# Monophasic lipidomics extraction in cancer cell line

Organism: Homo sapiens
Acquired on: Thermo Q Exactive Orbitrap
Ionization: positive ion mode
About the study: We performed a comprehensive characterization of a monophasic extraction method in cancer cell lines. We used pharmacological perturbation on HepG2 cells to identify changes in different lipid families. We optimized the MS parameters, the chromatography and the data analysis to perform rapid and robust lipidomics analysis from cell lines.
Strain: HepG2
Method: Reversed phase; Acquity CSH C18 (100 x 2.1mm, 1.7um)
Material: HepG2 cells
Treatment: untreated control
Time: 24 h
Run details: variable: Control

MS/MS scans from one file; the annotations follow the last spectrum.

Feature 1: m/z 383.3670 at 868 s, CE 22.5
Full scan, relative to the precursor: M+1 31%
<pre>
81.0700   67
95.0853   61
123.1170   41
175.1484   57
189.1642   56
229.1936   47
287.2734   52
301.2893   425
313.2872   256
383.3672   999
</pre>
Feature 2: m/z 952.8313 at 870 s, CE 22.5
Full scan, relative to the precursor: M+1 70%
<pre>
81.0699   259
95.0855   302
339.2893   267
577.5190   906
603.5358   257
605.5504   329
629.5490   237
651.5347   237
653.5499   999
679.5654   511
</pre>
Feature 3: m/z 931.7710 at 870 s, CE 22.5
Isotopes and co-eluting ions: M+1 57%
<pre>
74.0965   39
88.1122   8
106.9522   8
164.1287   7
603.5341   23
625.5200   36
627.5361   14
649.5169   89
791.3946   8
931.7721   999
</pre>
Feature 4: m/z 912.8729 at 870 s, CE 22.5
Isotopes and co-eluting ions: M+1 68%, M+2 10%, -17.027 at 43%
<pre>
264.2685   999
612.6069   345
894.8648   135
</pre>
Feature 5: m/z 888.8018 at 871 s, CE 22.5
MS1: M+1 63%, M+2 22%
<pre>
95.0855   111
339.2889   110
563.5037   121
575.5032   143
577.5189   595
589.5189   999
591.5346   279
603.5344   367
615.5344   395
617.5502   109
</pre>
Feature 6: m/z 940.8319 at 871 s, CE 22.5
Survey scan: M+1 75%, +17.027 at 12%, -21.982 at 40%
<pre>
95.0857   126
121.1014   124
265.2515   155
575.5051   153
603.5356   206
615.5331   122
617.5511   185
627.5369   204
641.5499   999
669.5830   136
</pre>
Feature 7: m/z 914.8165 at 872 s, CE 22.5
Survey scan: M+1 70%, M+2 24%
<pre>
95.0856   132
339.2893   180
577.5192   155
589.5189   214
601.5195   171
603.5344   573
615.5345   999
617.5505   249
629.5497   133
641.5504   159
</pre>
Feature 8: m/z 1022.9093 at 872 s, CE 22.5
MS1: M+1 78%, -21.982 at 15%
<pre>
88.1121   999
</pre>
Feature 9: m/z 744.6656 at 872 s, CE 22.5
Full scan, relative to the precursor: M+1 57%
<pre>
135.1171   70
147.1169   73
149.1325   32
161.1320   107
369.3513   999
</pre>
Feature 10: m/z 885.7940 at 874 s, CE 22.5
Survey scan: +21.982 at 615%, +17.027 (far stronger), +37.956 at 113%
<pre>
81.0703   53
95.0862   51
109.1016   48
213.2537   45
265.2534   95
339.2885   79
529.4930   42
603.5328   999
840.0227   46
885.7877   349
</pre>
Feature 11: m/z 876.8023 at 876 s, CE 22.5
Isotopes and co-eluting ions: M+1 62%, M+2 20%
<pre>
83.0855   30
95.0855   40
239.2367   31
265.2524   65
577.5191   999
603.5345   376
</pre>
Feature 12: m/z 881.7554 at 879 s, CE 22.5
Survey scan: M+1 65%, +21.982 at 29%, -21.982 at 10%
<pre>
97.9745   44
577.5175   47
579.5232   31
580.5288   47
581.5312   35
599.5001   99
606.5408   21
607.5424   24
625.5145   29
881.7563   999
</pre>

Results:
1 (383.3670): The ion is best explained as C28H47+.
Annotated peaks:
383.3672 = C28H47+ (precursor)
313.2872 = C23H37+ (C5H10 lost)
301.2893 = C22H37+ (C6H10 lost)
287.2734 = C21H35+ (C7H12 lost)
229.1936 = C17H25+
189.1642 = C14H21+
175.1484 = C13H19+
123.1170 = C9H15+
95.0853 = C7H11+
81.0700 = C6H9+
2 (952.8313): Lipid: TG 58:6 (C61H106O6, [M+NH4]+). Only the total of carbons and double bonds is known.
Annotated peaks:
679.5654 = C45H75O4+
653.5499 = C43H73O4+
651.5347 = C43H71O4+
629.5490 = C41H73O4+
605.5504 = C39H73O4+
603.5358 = C39H71O4+
577.5190 = C37H69O4+
339.2893 = C21H39O3+
95.0855 = C7H11+
81.0699 = C6H9+
3 (931.7710): Tentative composition C59H104NaO6+.
Annotated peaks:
931.7721 = C59H104NaO6+ (precursor)
627.5361 = C41H71O4+
4 (912.8729): Not annotated.
5 (888.8018): [M+NH4]+ of TG 53:3, C56H102O6 (rule-based lipid annotation).
Annotated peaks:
617.5502 = C40H73O4+
615.5344 = C40H71O4+
603.5344 = C39H71O4+
591.5346 = C38H71O4+
589.5189 = C38H69O4+
577.5189 = C37H69O4+
575.5032 = C37H67O4+
563.5037 = C36H67O4+
339.2889 = C21H39O3+
95.0855 = C7H11+
6 (940.8319): [M+NH4]+ of TG 57:5, C60H106O6 (rule-based lipid annotation). Sum composition; the individual chains are not resolved.
Annotated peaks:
669.5830 = C44H77O4+
641.5499 = C42H73O4+
627.5369 = C41H71O4+
617.5511 = C40H73O4+
615.5331 = C40H71O4+
603.5356 = C39H71O4+
575.5051 = C37H67O4+
265.2515 = C18H33O+
121.1014 = C9H13+
95.0857 = C7H11+
7 (914.8165): Lipid: TG 55:4 (C58H104O6, [M+NH4]+). Only the total of carbons and double bonds is known.
Annotated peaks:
641.5504 = C42H73O4+
629.5497 = C41H73O4+
617.5505 = C40H73O4+
615.5345 = C40H71O4+
603.5344 = C39H71O4+
601.5195 = C39H69O4+
589.5189 = C38H69O4+
577.5192 = C37H69O4+
339.2893 = C21H39O3+
95.0856 = C7H11+
8 (1022.9093): No confident match or formula.
9 (744.6656): [M+NH4]+ of CE 24:5, C51H82O2 (rule-based lipid annotation).
Annotated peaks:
369.3513 = C27H45+
161.1320 = C12H17+
147.1169 = C11H15+
135.1171 = C10H15+
10 (885.7940): Tentative composition C57H105O6+.
Annotated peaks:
885.7877 = C57H105O6+ (precursor)
603.5328 = C39H71O4+
339.2885 = C21H39O3+
265.2534 = C18H33O+
109.1016 = C8H13+
95.0862 = C7H11+
81.0703 = C6H9+
11 (876.8023): triacylglycerol; TG 52:2; C55H102O6; [M+NH4]+. Sum composition; the individual chains are not resolved.
Annotated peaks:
603.5345 = C39H71O4+
577.5191 = C37H69O4+
265.2524 = C18H33O+
12 (881.7554): Ion C55H102NaO6+, likely [M+Na]+ of C55H102O6; structure open. Likely class: Glycerolipids.
Annotated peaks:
881.7563 = C55H102NaO6+ (precursor)
625.5145 = C39H70NaO4+
607.5424 = C40H72NaO2+
581.5312 = C40H69O2+
